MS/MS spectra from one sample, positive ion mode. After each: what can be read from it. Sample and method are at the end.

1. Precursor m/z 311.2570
311.257 <100%>[C19H35O3+ (precursor)]  97.100 <33%>[C7H13+]  83.085 <32%>[C6H11+]  69.069 <17%>[C5H9+]  111.116 <13%>[C8H15+]  121.100 <8%>[C9H13+ (loss of C10H22O3)]  135.116 <8%>[C10H15+ (loss of C9H20O3)]  71.085 <7%>[C5H11+]  81.069 <5%>[C6H9+]  95.085 <5%>[C7H11+]  85.100 <5%>[C6H13+]  149.132 <4%>[C11H17+ (loss of C8H18O3)]  57.069 <4%>[C4H9+]  97.064 <4%>[C6H9O+]  107.085 <3%>[C8H11+]  109.100 <3%>[C8H13+]  57.033 <3%>[C3H5O+]  219.210 <3%>[C16H27+ (loss of C3H8O3)]  111.080 <3%>[C7H11O+]  93.069 <3%>[C7H9+]  55.054 <3%>[C4H7+]  125.095 <2%>[C8H13O+ (loss of C11H22O2)]  123.116 <2%>[C9H15+ (loss of C10H20O3)]  139.111 <2%>[C9H15O+ (loss of C10H20O2)]  125.132 <2%>[C9H17+ (loss of C10H18O3)]  98.104 <2%>  163.147 <2%>[C12H19+ (loss of C7H16O3)]  67.054 <2%>[C5H7+]  84.088 <2%>  237.220 <2%>[C16H29O+ (loss of C3H6O2)]  137.132 <2%>[C10H17+ (loss of C9H18O3)]  153.127 <2%>[C10H17O+ (loss of C9H18O2)]  129.054 <1%>[C6H9O3+ (loss of C13H26)]  177.163 <1%>  79.053 <1%>  112.119 <1%>
Assignment: The ion is C19H35O3+. Class: Glycerolipids. Retention time: 9.8 min.

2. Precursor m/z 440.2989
440.303 <100%>  422.251 <65%>  404.241 <21%>  362.230 <13%>[C21H32NO4+ (loss of C3H10O2)]  378.262 <8%>[C22H36NO4+ (loss of C2H6O2)]  236.148 <7%>[C10H22NO5+]  376.245 <3%>[C22H34NO4+ (loss of C2H8O2)]  270.134 <3%>  268.151 <2%>  278.136 <2%>  358.233 <2%>  252.121 <2%>  223.130 <2%>  380.239 <2%>  144.101 <2%>  215.125 <1%>  431.993 <1%>  296.143 <1%>  360.250 <1%>  97.064 <1%>  366.132 <1%>  121.100 <1%>  100.111 <1%>
Assignment: Level 3: LDGTS 14:3 | C24H41NO6 | [M+H]+. Retention time: 7.2 min.

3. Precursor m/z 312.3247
312.324 <100%>[C20H42NO+ (precursor)]  127.111 <32%>[C8H15O+ (loss of C12H27N)]  186.220 <4%>[C12H28N+ (loss of C8H14O)]  128.114 <2%>  155.142 <2%>[C10H19O+ (loss of C10H23N)]  71.049 <1%>
Assignment: The ion is C20H42NO+. Retention time: 8.2 min.

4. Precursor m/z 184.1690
184.168 <100%>[C11H22NO+ (precursor)]  127.111 <3%>[C8H15O+ (loss of C3H7N)]  160.030 <2%>
Assignment: The ion is C11H22NO+. Retention time: 4.8 min.
Chance of each structure: 0.05 N-(2-hydroxypropyl)octanamide, CCCCCCCC(=O)NCC(C)O as [M+H-H2O]+; 0.04 N-cyclopropyloctanamide, CCCCCCCC(=O)NC1CC1 as [M+H]+; 0.03 N-(3-hydroxypropyl)octanamide, CCCCCCCC(=O)NCCCO as [M+H-H2O]+ (in silico); 0.88 not listed

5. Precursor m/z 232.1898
88.075 <100%>[C4H10NO+ (loss of C8H16O2)]  171.137 <98%>[C10H19O2+ (loss of C2H7NO)]  232.189 <55%>[C12H26NO3+ (precursor)]  106.085 <20%>[C4H12NO2+ (loss of C8H14O)]  70.064 <4%>  127.111 <2%>
Assignment: Likely formula C12H25NO3 ([M+H]+, ion C12H26NO3+). Class: Fatty Acyls. Retention time: 5.2 min.
Chance of each structure for C12H25NO3 [M+H]+: 0.41 N,N-bis(2-hydroxyethyl)octanamide, CCCCCCCC(=O)N(CCO)CCO; 0.20 2-(2-hydroxyethylamino)ethyl octanoate, CCCCCCCC(=O)OCCNCCO; 0.39 not listed

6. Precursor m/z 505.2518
195.002 <100%>[C3H9NaO6P+]  311.256 <46%>[C19H35O3+ (loss of C3H8NaO6P)]  176.991 <44%>[C3H7NaO5P+]  505.249 <35%>[C22H43NaO9P+ (precursor)]  413.204 <16%>[C19H35NaO6P+ (loss of C3H8O3)]  431.214 <7%>[C19H37NaO7P+ (loss of C3H6O2)]  312.260 <7%>  269.038 <7%>[C6H15NaO8P+]  487.240 <7%>[C22H41NaO8P+ (loss of H2O)]  351.248 <6%>[C19H36NaO4+ (loss of C3H7O5P)]  414.207 <2%>  196.005 <2%>
Assignment: [M+Na]+ of LPG 16:1, C22H43O9P. Retention time: 10.0 min.

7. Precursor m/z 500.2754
359.256 <100%>[C23H35O3+ (loss of C2H8NO4P)]  89.059 <52%>  133.085 <51%>  93.069 <24%>[C7H9+]  104.107 <23%>  131.085 <18%>[C10H11+]  119.085 <18%>[C9H11+]  129.054 <18%>[C6H9O3+]  107.085 <16%>[C8H11+]  159.116 <16%>[C12H15+]  121.100 <16%>[C9H13+]  105.069 <16%>[C8H9+]  81.069 <15%>[C6H9+]  145.100 <15%>[C11H13+]  201.163 <15%>[C15H21+]  133.100 <15%>[C10H13+]  71.085 <14%>[C5H11+]  86.096 <14%>  79.054 <14%>[C6H7+]  117.069 <14%>[C9H9+]  135.116 <12%>[C10H15+]  109.101 <12%>[C8H13+]  479.994 <12%>  157.101 <12%>[C12H13+]  95.085 <12%>[C7H11+]  177.111 <12%>  147.116 <12%>[C11H15+]  328.261 <10%>[C22H34NO+ (loss of C3H9O6P)]  192.123 <8%>[C8H18NO4+]  372.346 <7%>  175.112 <7%>  482.156 <7%>  161.133 <7%>  57.070 <7%>[C4H9+]  169.100 <7%>[C13H13+]  286.116 <7%>
Assignment: LPE 20:5, C25H42NO7P, [M+H]+; lysophosphatidylethanolamine by its class-specific fragments. Retention time: 8.6 min.

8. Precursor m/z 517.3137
237.111 <100%>[C13H17O4+]  209.116 <44%>[C12H17O3+]  293.172 <5%>[C17H25O4+]  207.136 <5%>[C13H19O2+]  461.251 <5%>[C26H37O7+ (loss of C4H8)]  517.308 <2%>[C30H45O7+ (precursor)]  181.048 <2%>  255.121 <2%>
Assignment: Likely formula C30H44O7 ([M+H]+, ion C30H45O7+). Retention time: 10.5 min.

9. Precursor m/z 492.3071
184.072 <100%>[C5H15NO4P+]  104.106 <39%>[C5H14NO+]  474.294 <4%>  86.096 <3%>  309.241 <3%>  258.108 <2%>
Assignment: Lipid: LPC 16:2 (C24H46NO7P, [M+H]+). Retention time: 8.5 min.

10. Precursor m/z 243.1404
187.078 <100%>[C9H15O2S+ (loss of C4H8)]  243.139 <33%>[C13H23O2S+ (precursor)]  195.137 <11%>[C12H19O2+ (loss of CH4S)]  139.075 <6%>[C8H11O2+ (loss of C5H12S)]  111.080 <4%>[C7H11O+ (loss of C6H12OS)]  151.147 <4%>[C11H19+ (loss of C2H4O2S)]  187.052 <4%>  109.100 <3%>  149.132 <3%>  167.142 <2%>
Assignment: Ion formula probably C13H23O2S+. Retention time: 9.1 min.

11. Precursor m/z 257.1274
257.127 <100%>[C15H17N2O2+ (precursor)]  229.132 <41%>[C14H17N2O+ (loss of CO)]  242.103 <29%>[C14H14N2O2+•]  228.087 <21%>[C13H12N2O2+•]  229.098 <19%>  212.106 <10%>[C14H14NO+ (loss of CH3NO)]  240.101 <5%>[C15H14NO2+ (loss of NH3)]  197.131 <3%>  239.116 <3%>[C15H15N2O+ (loss of H2O)]  197.095 <3%>[C14H13O+ (loss of CH4N2O)]  239.142 <2%>  211.146 <2%>  214.123 <2%>  215.104 <2%>[C14H15O2+ (loss of CH2N2)]  184.111 <2%>[C13H14N+ (loss of C2H3NO2)]  200.093 <2%>  211.108 <2%>  183.115 <1%>  169.099 <1%>  201.104 <1%>  215.142 <1%>  229.155 <1%>  227.080 <1%>  201.089 <1%>  197.081 <1%>  183.080 <1%>  187.110 <1%>  201.138 <1%>  173.095 <1%>  214.040 <1%>  157.100 <1%>  187.086 <1%>  213.127 <1%>
Assignment: The ion is C15H17N2O2+. Retention time: 6.4 min.

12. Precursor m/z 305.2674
89.059 <100%>  71.085 <53%>[C5H11+]  273.184 <41%>  151.095 <35%>[C6H15O4+ (loss of C11H22)]  57.069 <30%>[C4H9+]  133.085 <29%>  137.095 <28%>[C9H13O+ (loss of C8H24O3)]  161.094 <26%>  85.100 <25%>[C6H13+]  95.085 <25%>[C7H11+]  231.135 <22%>  145.099 <21%>  135.115 <20%>[C10H15+ (loss of C7H22O4)]  287.198 <20%>  287.160 <20%>  109.100 <19%>[C8H13+ (loss of C9H24O4)]  245.151 <19%>  287.234 <18%>  107.084 <18%>[C8H11+ (loss of C9H26O4)]  163.110 <18%>  175.110 <18%>  105.069 <18%>[C8H9+]  121.100 <17%>[C9H13+ (loss of C8H24O4)]  59.049 <17%>[C3H7O+]  149.095 <17%>  203.141 <16%>  119.084 <16%>[C9H11+ (loss of C8H26O4)]  159.115 <15%>  231.171 <15%>  81.069 <15%>[C6H9+]  245.187 <15%>  133.100 <14%>[C10H13+ (loss of C7H24O4)]  165.090 <14%>  109.064 <14%>[C7H9O+ (loss of C10H28O3)]  269.151 <14%>  255.172 <14%>
Assignment: Likely formula C17H36O4 ([M+H]+, ion C17H37O4+). Class: Organooxygen compounds. Retention time: 9.8 min.
Chance of each structure for C17H36O4 [M+H]+: 0.30 2-[2-(2-undecoxyethoxy)ethoxy]ethanol, CCCCCCCCCCCOCCOCCOCCO; 0.05 2-[2-[2-(8-methyldecoxy)ethoxy]ethoxy]ethanol, CCC(C)CCCCCCCOCCOCCOCCO; 0.65 not listed

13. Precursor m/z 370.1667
128.052 <100%>[C6H10NS+]  84.044 <46%>[C4H6NO+]  127.074 <23%>[C7H11O2+]  370.165 <17%>[C18H28NO5S+ (precursor)]  184.078 <15%>[C9H14NOS+ (loss of C9H14O4)]  94.064 <11%>[C6H8N+]  109.064 <10%>[C7H9O+]  118.031 <9%>[C4H8NOS+]  310.145 <8%>[C16H24NO3S+ (loss of C2H4O2)]  67.054 <7%>[C5H7+]  254.119 <5%>[C13H20NO2S+ (loss of C5H8O3)]  116.016 <4%>[C4H6NOS+]  220.131 <4%>[C13H18NO2+ (loss of C5H10O3S)]  167.051 <4%>  150.090 <4%>  107.085 <3%>  111.025 <3%>  143.051 <3%>  139.056 <3%>  85.064 <2%>  81.069 <2%>  126.090 <2%>  335.146 <2%>  338.157 <2%>
Assignment: Likely formula C18H27NO5S ([M+H]+, ion C18H28NO5S+). Retention time: 5.3 min.

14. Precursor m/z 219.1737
219.173 <100%>[C15H23O+ (precursor)]  203.142 <2%>[C14H19O+ (loss of CH4)]  159.116 <1%>[C12H15+ (loss of C3H8O)]  163.111 <1%>[C11H15O+ (loss of C4H8)]  201.163 <1%>[C15H21+ (loss of H2O)]  177.126 <1%>[C12H17O+ (loss of C3H6)]  135.116 <1%>[C10H15+ (loss of C5H8O)]  173.131 <1%>[C13H17+ (loss of C2H6O)]  201.126 <1%>  121.100 <1%>[C9H13+ (loss of C6H10O)]  145.101 <1%>[C11H13+ (loss of C4H10O)]  201.089 <1%>  177.163 <1%>[C13H21+ (loss of C2H2O)]  159.080 <1%>  177.091 <1%>  149.132 <1%>[C11H17+ (loss of C4H6O)]  191.104 <1%>  135.079 <1%>[C9H11O+ (loss of C6H12)]  175.146 <1%>[C13H19+ (loss of C2H4O)]
Assignment: The ion is C15H23O+. Retention time: 9.7 min.

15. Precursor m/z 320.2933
320.293 <100%>[C21H38NO+ (precursor)]  136.111 <13%>[C9H14N+ (loss of C12H24O)]  228.231 <4%>[C14H30NO+ (loss of C7H8)]  91.053 <4%>[C7H7+]  212.236 <3%>[C14H30N+ (loss of C7H8O)]  183.173 <2%>[C12H23O+ (loss of C9H15N)]  97.100 <2%>[C7H13+]  288.086 <1%>  111.116 <1%>[C8H15+]  83.085 <1%>[C6H11+]  69.069 <1%>[C5H9+]  302.180 <1%>
Assignment: The ion is C21H38NO+. Class: Benzene and substituted derivatives. Retention time: 7.5 min.

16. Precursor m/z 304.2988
304.298 <100%>[C21H38N+ (precursor)]  136.111 <30%>[C9H14N+ (loss of C12H24)]  212.236 <9%>[C14H30N+ (loss of C7H8)]  91.053 <8%>[C7H7+]  137.115 <2%>  134.096 <1%>  213.239 <1%>  71.085 <1%>  72.080 <1%>  85.100 <1%>
Assignment: The ion is C21H38N+. Class: Benzene and substituted derivatives. Retention time: 8.6 min.

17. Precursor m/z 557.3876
115.074 <100%>[C6H11O2+]  133.085 <91%>[C6H13O3+]  75.043 <64%>[C3H7O2+]  59.049 <62%>[C3H7O+]  117.090 <51%>[C6H13O2+]  173.116 <46%>[C9H17O3+]  57.033 <33%>[C3H5O+]  113.059 <26%>[C6H9O2+]  191.126 <25%>[C9H19O4+]  99.080 <24%>[C6H11O+]  97.064 <22%>[C6H9O+]  73.028 <20%>[C3H5O2+]  215.125 <18%>[C11H19O4+]  539.215 <10%>  91.038 <9%>[C3H7O3+]  73.064 <8%>[C4H9O+]  184.072 <7%>  123.080 <7%>[C8H11O+]  175.131 <6%>[C9H19O3+]  131.069 <6%>[C6H11O3+]  231.157 <5%>[C12H23O4+]  217.122 <5%>[C14H17O2+]  105.069 <5%>[C8H9+]  249.166 <5%>  85.064 <5%>[C5H9O+]  460.214 <5%>  163.074 <4%>[C10H11O2+]  521.227 <4%>  145.826 <4%>  147.080 <4%>[C10H11O+]  291.983 <4%>  534.442 <4%>  71.048 <4%>  147.145 <4%>  104.106 <4%>  295.129 <4%>
Assignment: Likely formula C27H56O11 ([M+H]+, ion C27H57O11+). Retention time: 6.6 min.

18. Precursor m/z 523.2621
195.002 <100%>[C3H9NaO6P+]  117.054 <39%>[C5H9O3+]  523.260 <16%>[C22H45NaO10P+ (precursor)]  311.256 <14%>[C19H35O3+]  176.991 <10%>[C3H7NaO5P+]  369.259 <7%>[C19H38NaO5+ (loss of C3H7O5P)]  333.238 <7%>  329.266 <6%>[C19H37O4+ (loss of C3H8NaO6P)]  351.248 <6%>[C19H36NaO4+ (loss of C3H9O6P)]  139.036 <5%>[C5H8NaO3+]  269.038 <4%>  235.201 <2%>
Assignment: Likely formula C22H45O10P ([M+Na]+, ion C22H45NaO10P+). Retention time: 9.0 min.

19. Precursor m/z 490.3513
430.329 <100%>[C27H44NO3+ (loss of C2H4O2)]  273.220 <24%>[C19H29O+]  412.318 <23%>[C27H42NO2+ (loss of C2H6O3)]  383.292 <21%>[C26H39O2+ (loss of C3H9NO3)]  472.341 <16%>  255.210 <6%>  235.073 <5%>[C16H11O2+]  161.132 <4%>  161.096 <3%>  458.182 <3%>  165.090 <3%>  472.191 <3%>  401.303 <3%>  100.075 <2%>  184.073 <2%>  156.101 <2%>  95.085 <2%>
Assignment: Likely formula C29H47NO5 ([M+H]+, ion C29H48NO5+). Class: Steroids and steroid derivatives. Retention time: 6.4 min.
Chance of each structure for C29H47NO5 [M+H]+: 0.17 CC(=O)OC1CC(CO)CNC12OC1CC3C4CCC5CC(O)CCC5(C)C4CCC3(C)C1C2C (in silico); 0.83 not listed

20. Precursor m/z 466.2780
448.266 <100%>[C25H38NO6+ (loss of H2O)]  466.274 <37%>[C25H40NO7+ (precursor)]  142.085 <8%>[C7H12NO2+]  234.147 <7%>[C14H20NO2+]  448.092 <7%>  102.054 <6%>[C4H8NO2+]  416.315 <6%>  110.095 <5%>[C7H12N+]  222.148 <3%>  333.204 <3%>  347.220 <3%>  449.250 <2%>  320.184 <2%>  124.075 <2%>  434.324 <2%>  147.079 <2%>  402.260 <2%>
Assignment: Ion formula probably C25H40NO7+. Retention time: 6.6 min.

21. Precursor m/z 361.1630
361.160 <100%>[C20H25O6+ (precursor)]  343.152 <12%>[C20H23O5+ (loss of H2O)]  315.158 <11%>[C19H23O4+ (loss of CH2O2)]  301.142 <9%>[C18H21O4+ (loss of C2H4O2)]  343.188 <8%>  283.131 <7%>[C18H19O3+ (loss of C2H6O3)]  255.136 <7%>[C17H19O2+ (loss of C3H6O4)]  297.147 <6%>[C19H21O3+ (loss of CH2O2 + H2O)]  329.138 <5%>  241.121 <5%>[C16H17O2+ (loss of C4H8O4)]  269.151 <4%>[C18H21O2+ (loss of C2H4O4)]  317.172 <4%>[C19H25O4+ (loss of CO2)]  287.163 <4%>[C18H23O3+ (loss of C2H2O3)]  287.124 <4%>  273.146 <4%>[C17H21O3+ (loss of C3H4O3)]  297.183 <4%>  227.105 <4%>[C15H15O2+ (loss of C5H10O4)]  317.135 <4%>  269.114 <4%>  283.167 <3%>[C19H23O2+ (loss of CH2O4)]  315.193 <3%>  315.122 <3%>  215.105 <3%>[C14H15O2+ (loss of C6H10O4)]  325.141 <3%>[C20H21O4+ (loss of 2 H2O)]  109.064 <3%>[C7H9O+]  255.100 <3%>[C16H15O3+ (loss of C4H10O3)]  229.122 <3%>  325.177 <3%>  301.110 <3%>  259.131 <3%>[C16H19O3+ (loss of C4H6O3)]  329.102 <3%>  271.167 <3%>[C18H23O2+ (loss of C2H2O4)]  203.105 <3%>[C13H15O2+ (loss of C7H10O4)]  227.142 <3%>[C16H19O+ (loss of C4H6O5)]  245.115 <3%>[C15H17O3+ (loss of C5H8O3)]  213.126 <3%>[C15H17O+ (loss of C5H8O5)]
Assignment: The ion is C20H25O6+. Retention time: 6.2 min.

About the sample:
Source given for the study: environmental samples
Acquired on: LTQ Orbitrap Elite
This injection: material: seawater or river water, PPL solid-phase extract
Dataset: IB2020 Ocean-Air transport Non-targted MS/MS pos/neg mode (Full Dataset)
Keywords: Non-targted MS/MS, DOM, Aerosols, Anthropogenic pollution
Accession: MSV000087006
